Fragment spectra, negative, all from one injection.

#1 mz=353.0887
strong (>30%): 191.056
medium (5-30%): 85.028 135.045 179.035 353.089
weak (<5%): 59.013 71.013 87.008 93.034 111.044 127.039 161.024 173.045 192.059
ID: [M-H]- of C16H18O9: Chlorogenic Acid, O=C(C=Cc1ccc(O)c(O)c1)OC1CC(O)(C(=O)O)CC(O)C1O. Likely class: Organooxygen compounds. Estimated probability 0.90. Energy setting: 27.5.
Peaks:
- m/z 135.045 C8H7O2- (piece *C=Cc1ccc(O)c(O)c1)
- m/z 179.035 C9H7O4- caffeate
- m/z 191.056 C7H11O6- quinate
- m/z 353.089 C16H17O9- (precursor)
Ranked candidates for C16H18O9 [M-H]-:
- 0.90 Chlorogenic Acid, O=C(C=Cc1ccc(O)c(O)c1)OC1CC(O)(C(=O)O)CC(O)C1O
- 0.10 none of these

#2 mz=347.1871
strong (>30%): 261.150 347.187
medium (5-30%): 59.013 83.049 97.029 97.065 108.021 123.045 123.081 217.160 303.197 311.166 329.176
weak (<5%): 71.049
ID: Composition C20H27O5-; not identified further. Estimated probability 0.99. Energy setting: 27.5.
Peaks:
- m/z 123.045 C7H7O2-
- m/z 217.160 C15H21O-
- m/z 261.150 C16H21O3-
- m/z 303.197 C19H27O3-
- m/z 311.166 C20H23O3-
- m/z 329.176 C20H25O4-
- m/z 347.187 C20H27O5- (precursor)

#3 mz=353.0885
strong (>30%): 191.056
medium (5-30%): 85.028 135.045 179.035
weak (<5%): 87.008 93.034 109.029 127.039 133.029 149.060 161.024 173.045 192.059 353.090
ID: [M-H]- of Chlorogenic Acid (C16H18O9); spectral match. O=C(C=Cc1ccc(O)c(O)c1)OC1CC(O)(C(=O)O)CC(O)C1O Alternative with the same formula: 1-Caffeoylquinic acid (O=C(C=Cc1ccc(O)c(O)c1)OC1(C(=O)O)CC(O)C(O)C(O)C1). Energy setting: 27.5.
Peaks:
- m/z 133.029 C8H5O2-
- m/z 135.045 C8H7O2-
- m/z 161.024 C9H5O3-
- m/z 173.045 C7H9O5-
- m/z 191.056 C7H11O6-
- m/z 353.090 C16H17O9- (precursor)

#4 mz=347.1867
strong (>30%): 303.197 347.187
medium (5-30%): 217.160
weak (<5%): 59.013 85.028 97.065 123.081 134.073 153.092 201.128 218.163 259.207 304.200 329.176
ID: Composition C20H27O5-; not identified further. Estimated probability 1.00. Energy setting: 27.5.
Peaks:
- m/z 123.081 C8H11O-
- m/z 153.092 C9H13O2-
- m/z 201.128 C14H17O-
- m/z 217.160 C15H21O-
- m/z 259.207 C18H27O-
- m/z 303.197 C19H27O3-
- m/z 329.176 C20H25O4-
- m/z 347.187 C20H27O5- (precursor)

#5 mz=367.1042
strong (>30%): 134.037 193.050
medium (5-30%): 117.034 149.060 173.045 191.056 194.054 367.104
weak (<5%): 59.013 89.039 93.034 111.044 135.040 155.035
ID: [M-H]-, C17H20O9, C1(O)C(O)CC(O)(C(=O)O)CC1OC(=O)C=Cc1ccc(O)c(OC)c1, 3-O-Feruloylquinic acid [level 2]. Compound class: Organic oxygen compounds / Organooxygen compounds. Energy setting: 27.5.
Peaks:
- m/z 134.037 C8H6O2-•
- m/z 149.060 C9H9O2- (piece *C=Cc1ccc(O)c(OC)c1)
- m/z 155.035 C7H7O4-
- m/z 173.045 C7H9O5- (piece *C1CC(O)(C(=O)O)CC(O)C1O)
- m/z 191.056 C7H11O6- quinate
- m/z 193.050 C10H9O4- (piece *OC(=O)C=Cc1ccc(O)c(OC)c1)
- m/z 367.104 C17H19O9- (precursor)

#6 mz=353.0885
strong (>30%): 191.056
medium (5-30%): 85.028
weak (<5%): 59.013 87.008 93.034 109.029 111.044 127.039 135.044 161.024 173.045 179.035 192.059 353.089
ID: Neutral formula C16H18O9 ([M-H]-); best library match Chlorogenic Acid, SMILES O=C(C=Cc1ccc(O)c(O)c1)OC1CC(O)(C(=O)O)CC(O)C1O. Could also be 1-Caffeoylquinic acid (O=C(C=Cc1ccc(O)c(O)c1)OC1(C(=O)O)CC(O)C(O)C(O)C1). Compound class: Organic oxygen compounds > Organooxygen compounds. Energy setting: 27.5.
Peaks:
- m/z 135.044 C8H7O2-
- m/z 161.024 C9H5O3-
- m/z 191.056 C7H11O6-
- m/z 353.089 C16H17O9- (precursor)

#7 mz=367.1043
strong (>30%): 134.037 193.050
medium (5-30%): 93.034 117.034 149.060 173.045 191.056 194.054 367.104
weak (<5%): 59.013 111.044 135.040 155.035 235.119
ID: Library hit: 3-O-Feruloylquinic acid; C17H20O9; [M-H]-; COc1cc(C=CC(=O)OC2CC(O)(C(=O)O)CC(O)C2O)ccc1O. Class: Organic oxygen compounds / Organooxygen compounds. Energy setting: 27.5.
Peaks:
- m/z 134.037 C8H6O2-•
- m/z 149.060 C9H9O2- (piece *C=Cc1ccc(O)c(OC)c1)
- m/z 155.035 C7H7O4-
- m/z 173.045 C7H9O5- (piece *C1CC(O)(C(=O)O)CC(O)C1O)
- m/z 191.056 C7H11O6- quinate
- m/z 193.050 C10H9O4- (piece *OC(=O)C=Cc1ccc(O)c(OC)c1)
- m/z 367.104 C17H19O9- (precursor)

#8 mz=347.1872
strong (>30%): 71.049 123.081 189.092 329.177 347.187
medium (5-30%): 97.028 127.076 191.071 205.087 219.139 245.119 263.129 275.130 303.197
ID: Composition C20H27O5-; not identified further. Estimated probability 0.98. Energy setting: 27.5.
Peaks:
- m/z 123.081 C8H11O-
- m/z 189.092 C12H13O2-
- m/z 191.071 C11H11O3-
- m/z 205.087 C12H13O3-
- m/z 219.139 C14H19O2-
- m/z 245.119 C15H17O3-
- m/z 263.129 C15H19O4-
- m/z 275.130 C16H19O4-
- m/z 303.197 C19H27O3-
- m/z 329.177 C20H25O4-
- m/z 347.187 C20H27O5- (precursor)

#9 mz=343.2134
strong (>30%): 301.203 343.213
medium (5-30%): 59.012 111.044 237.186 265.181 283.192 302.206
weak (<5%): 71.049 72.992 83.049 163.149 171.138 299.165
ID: Ion C18H31O6-, likely [M-H]- of C18H32O6; structure open. Estimated probability 0.96. Energy setting: 27.5.
Peaks:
- m/z 237.186 C15H25O2-
- m/z 265.181 C16H25O3-
- m/z 283.192 C16H27O4-
- m/z 301.203 C16H29O5-
- m/z 343.213 C18H31O6- (precursor)

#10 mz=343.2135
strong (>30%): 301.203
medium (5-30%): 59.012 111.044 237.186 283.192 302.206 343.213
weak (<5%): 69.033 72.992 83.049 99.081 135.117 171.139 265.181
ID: Ion C18H31O6-, likely [M-H]- of C18H32O6; structure open. Estimated probability 0.96. Energy setting: 27.5.
Peaks:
- m/z 135.117 C10H15-
- m/z 237.186 C15H25O2-
- m/z 265.181 C16H25O3-
- m/z 283.192 C16H27O4-
- m/z 301.203 C16H29O5-
- m/z 343.213 C18H31O6- (precursor)

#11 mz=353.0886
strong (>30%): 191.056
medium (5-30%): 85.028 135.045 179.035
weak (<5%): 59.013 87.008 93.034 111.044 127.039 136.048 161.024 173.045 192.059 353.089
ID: [M-H]- of C16H18O9: Chlorogenic Acid, O=C(C=Cc1ccc(O)c(O)c1)OC1CC(O)(C(=O)O)CC(O)C1O. Likely class: Organooxygen compounds. Estimated probability 0.90. Energy setting: 27.5.
Peaks:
- m/z 135.045 C8H7O2- (piece *C=Cc1ccc(O)c(O)c1)
- m/z 173.045 C7H9O5- (piece *C1CC(O)(C(=O)O)CC(O)C1O)
- m/z 179.035 C9H7O4- caffeate
- m/z 191.056 C7H11O6- quinate
- m/z 353.089 C16H17O9- (precursor)
Ranked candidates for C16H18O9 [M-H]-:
- 0.90 Chlorogenic Acid, O=C(C=Cc1ccc(O)c(O)c1)OC1CC(O)(C(=O)O)CC(O)C1O
- 0.10 none of these

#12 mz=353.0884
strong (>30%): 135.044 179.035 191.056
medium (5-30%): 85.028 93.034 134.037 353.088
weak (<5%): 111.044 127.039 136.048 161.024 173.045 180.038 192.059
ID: Neutral formula C16H18O9 ([M-H]-); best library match Chlorogenic Acid, SMILES O=C(C=Cc1ccc(O)c(O)c1)OC1CC(O)(C(=O)O)CC(O)C1O. (Organooxygen compounds). Energy setting: 27.5.
Peaks:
- m/z 135.044 C8H7O2- (piece *C=Cc1ccc(O)c(O)c1)
- m/z 161.024 C9H5O3- (piece *C(=O)C=Cc1ccc(O)c(O)c1)
- m/z 173.045 C7H9O5- (piece *C1CC(O)(C(=O)O)CC(O)C1O)
- m/z 179.035 C9H7O4- caffeate
- m/z 191.056 C7H11O6- quinate
- m/z 353.088 C16H17O9- (precursor)

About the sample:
Species named by the depositors: Solidago canadensis
Acquired on: Q Exactive
Title: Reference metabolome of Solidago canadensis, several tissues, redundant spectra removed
